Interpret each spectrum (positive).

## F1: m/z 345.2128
72.0806; 17 "C4H10N+"
86.0961; 100 "C5H12N+"
98.0242; 26 "C4H4NO2+"
114.0901; 47 "C6H12NO+"
116.0708; 64 "C5H10NO2+"
127.0868; 14 "C6H11N2O+"
129.1018; 14 "C6H13N2O+"
130.0855; 19 "C6H12NO2+"
138.0905; 19 "C8H12NO+"
141.1009; 90 "C7H13N2O+"
155.1180; 92 "C8H15N2O+ loss of C7H14N2O4"
156.1006; 14 "C8H14NO2+ loss of C7H15N3O3"
159.0908; 17 "C10H11N2+ loss of C5H18N2O5"
166.0858; 14 "C9H12NO2+ loss of C6H17N3O3"
169.0972; 18 "C8H13N2O2+ loss of C7H16N2O3"
183.1127; 63 "C9H15N2O2+ loss of C6H14N2O3"
186.1233; 53 "C8H16N3O2+ loss of C7H13NO3"
199.1816; 25
200.1390; 88 "C9H18N3O2+ loss of C6H11NO3"
201.1222; 59 "C9H17N2O3+ loss of C6H12N2O2"
215.1380; 15 "C10H19N2O3+ loss of C5H10N2O2"
343.1955; 23
Result: Likely formula C15H28N4O5 ([M+H]+, ion C15H29N4O5+). Confidence 0.99. It comes off at 122 s.
Possible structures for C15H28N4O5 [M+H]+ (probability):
- 0.07 Asn-Leu-Val, CC(C)CC(NC(=O)C(N)CC(N)=O)C(=O)NC(C(=O)O)C(C)C
- 0.06 Asn-Ile-Val, CCC(C)C(NC(=O)C(N)CC(N)=O)C(=O)NC(C(=O)O)C(C)C
- 0.87 something else

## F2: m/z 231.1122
84.0807; 18
86.0964; 6
103.0542; 4
115.0519; 14
118.0626; 6
120.0801; 11
129.1005; 7
130.0647; 33 "C9H8N+ loss of C4H7NO2"
136.0786; 4
142.0629; 8
143.0722; 52 "C10H9N+•"
144.0788; 11
146.0601; 8 "C9H8NO+ loss of C4H7NO"
154.0638; 8 "C11H8N+ loss of C2H7NO2"
156.0804; 11 "C11H10N+ loss of C2H5NO2"
157.0882; 14 "C11H11N+•"
158.0963; 100 "C11H12N+ loss of C2H3NO2"
159.0969; 8
168.0797; 34 "C12H10N+ loss of CH5NO2"
183.0912; 84
184.0961; 11
229.0977; 5
Result: [M+H]+ of C13H14N2O2. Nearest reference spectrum Tetrahydroharman-3-carboxylic acid, CC1NC(C(=O)O)Cc2c1[nH]c1ccccc21; the fit is partial, so an isomer is as likely. Class: Harmala alkaloids. It comes off at 145 s.

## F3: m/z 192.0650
91.0541; 3 "C7H7+ loss of C3H3NO3"
104.0491; 3 "C7H6N+ loss of C3H4O3"
118.0645; 7 "C8H8N+ loss of C2H2O3"
128.0488; 67 "C9H6N+ loss of CH2O2 + H2O"
129.0511; 6
132.0435; 26 "C8H6NO+ loss of C2H4O2"
146.0595; 100 "C9H8NO+ loss of CH2O2"
147.0627; 8
Result: Putatively (2-oxo-2,3-dihydro-1H-indol-3-yl)acetic acid (C10H9NO3, [M+H]+): O=C(O)CC1C(O)=Nc2ccccc21 Alternative with the same formula: 2-oxo-1,2,3,4-tetrahydroquinoline-4-carboxylic acid (O=C1CC(C(=O)O)c2ccccc2N1). Compound class: Indoles and derivatives. It comes off at 147 s.

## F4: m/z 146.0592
75.0243; 5
77.0388; 5 "C6H5+ loss of C3H3NO"
91.0531; 10 "C7H7+ loss of C2HNO"
101.0384; 3
103.0525; 4
105.0458; 3
113.0272; 3
117.0574; 9
118.0643; 5 "C8H8N+ loss of CO"
128.0490; 100 "C9H6N+ loss of H2O"
129.0479; 16
131.0518; 2
146.0595; 21 "C9H8NO+ precursor"
Result: Composition C9H8NO+; not identified further. Likely class: Isoquinolines and derivatives. Possibly formed in the source. Confidence 1.00. It comes off at 149 s.

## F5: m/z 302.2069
70.0662; 7
72.0808; 18 "C4H10N+"
84.0807; 13 "C5H10N+"
86.0961; 49 "C5H12N+"
110.0697; 8 "C5H8N3+ loss of C9H20O4"
120.0800; 12
129.1013; 18 "C6H13N2O+ loss of C8H15NO3"
130.0645; 17 "C9H8N+ loss of C5H20N2O4"
130.0848; 7 "C6H12NO2+ loss of C8H16N2O2"
132.0801; 45 "C9H10N+ loss of C5H18N2O4"
132.0987; 9
142.0651; 9 "C10H8N+ loss of C4H20N2O4"
143.1163; 15 "C7H15N2O+ loss of C7H13NO3"
144.0803; 35 "C10H10N+ loss of C4H18N2O4"
146.0583; 6 "C9H8NO+ loss of C5H20N2O3"
157.1332; 18 "C8H17N2O+ loss of C6H11NO3"
159.0911; 100 "C10H11N2+ loss of C4H17NO4"
170.0594; 16
188.0699; 12
214.0980; 8
285.1000; 6
300.1249; 11
Result: Likely formula C14H27N3O4 ([M+H]+, ion C14H28N3O4+). Confidence 0.90. It comes off at 150 s.

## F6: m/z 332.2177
70.0656; 15 "C4H8N+"
72.0808; 29 "C4H10N+"
74.0603; 14 "C3H8NO+"
84.0806; 28 "C5H10N+"
86.0965; 100 "C5H12N+"
110.0700; 21 "C5H8N3+"
116.0705; 12 "C5H10NO2+"
120.0795; 46
127.0857; 19 "C6H11N2O+"
128.1067; 11 "C7H14NO+"
129.1020; 25 "C6H13N2O+"
132.1014; 22 "C6H14NO2+"
136.0748; 58 "C8H10NO+ loss of C7H20N2O4"
137.0782; 30
173.1279; 27 "C8H17N2O2+ loss of C7H13NO3"
175.1183; 11
185.1644; 27 "C10H21N2O+ loss of C5H9NO4"
187.1424; 17 "C9H19N2O2+ loss of C6H11NO3"
201.1228; 12 "C9H17N2O3+ loss of C6H13NO2"
215.1382; 11 "C10H19N2O3+ loss of C5H11NO2"
233.1505; 24 "C13H19N3O+•"
235.1076; 12
Result: Likely formula C15H29N3O5 ([M+H]+, ion C15H30N3O5+). Confidence 0.97. It comes off at 153 s.

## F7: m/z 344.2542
70.0658; 10 "C4H8N+"
72.0809; 12 "C4H10N+"
84.0810; 8 "C5H10N+"
86.0962; 100 "C5H12N+"
87.0986; 5
110.0701; 6 "C5H8N3+"
120.0798; 8
129.1018; 10 "C6H13N2O+"
130.0858; 3
132.1006; 5 "C6H14NO2+"
142.1215; 5 "C8H16NO+"
180.0999; 6 "C10H14NO2+ loss of C7H20N2O2"
183.1485; 8 "C10H19N2O+ loss of C7H15NO3"
185.1648; 28 "C10H21N2O+ loss of C7H13NO3"
187.1430; 15 "C9H19N2O2+ loss of C8H15NO2"
199.1798; 10 "C11H23N2O+ loss of C6H11NO3"
215.1394; 3
229.1546; 40 "C11H21N2O3+ loss of C6H13NO"
230.1584; 5
231.1695; 7 "C11H23N2O3+ loss of C6H11NO"
233.1495; 6 "C10H21N2O4+ loss of C7H13N"
245.1835; 4 "C12H25N2O3+ loss of C5H9NO"
Result: Likely formula C17H33N3O4 ([M+H]+, ion C17H34N3O4+). Confidence 0.97. It comes off at 175 s.

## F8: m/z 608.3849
84.0806; 6
86.0959; 17
87.0439; 6 "C4H7O2+"
89.0593; 58 "C4H9O2+ (piece *CCOCCO)"
110.0712; 6
120.0801; 17
129.1014; 15
133.0851; 100 "C6H13O3+ (piece *CCOCCOCCO)"
134.0883; 9
136.0751; 18
175.0965; 8 "C8H15O4+"
177.1116; 42 "C8H17O4+ (piece *CCOCCOCCOCCO)"
180.1018; 18 "C10H14NO2+"
182.0804; 6 "C9H12NO3+"
187.1079; 6
201.1227; 8
215.1390; 8
221.1379; 11 "C10H21O5+ (piece *CCOCCOCCOCCOCCO)"
229.1549; 7
303.1712; 8 "C22H23O+"
591.3600; 19
608.3881; 7 "C26H58NO14+ precursor"
Result: Best structure, with high confidence: HO-PEG13-OH, OCCOCCOCCOCCOCCOCCOCCOCCOCCOCCOCCOCCOCCO (C26H54O14, [M+NH4]+). Likely class: Organooxygen compounds. Confidence 0.92. It comes off at 187 s.
Possible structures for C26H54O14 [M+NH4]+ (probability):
- 0.92 HO-PEG13-OH, OCCOCCOCCOCCOCCOCCOCCOCCOCCOCCOCCOCCOCCO
- 0.08 something else

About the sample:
Source: Homo sapiens
MS platform: maXis
Material: homogenized human fecal material
Method: positive polarity, maXis Q-TOF
Data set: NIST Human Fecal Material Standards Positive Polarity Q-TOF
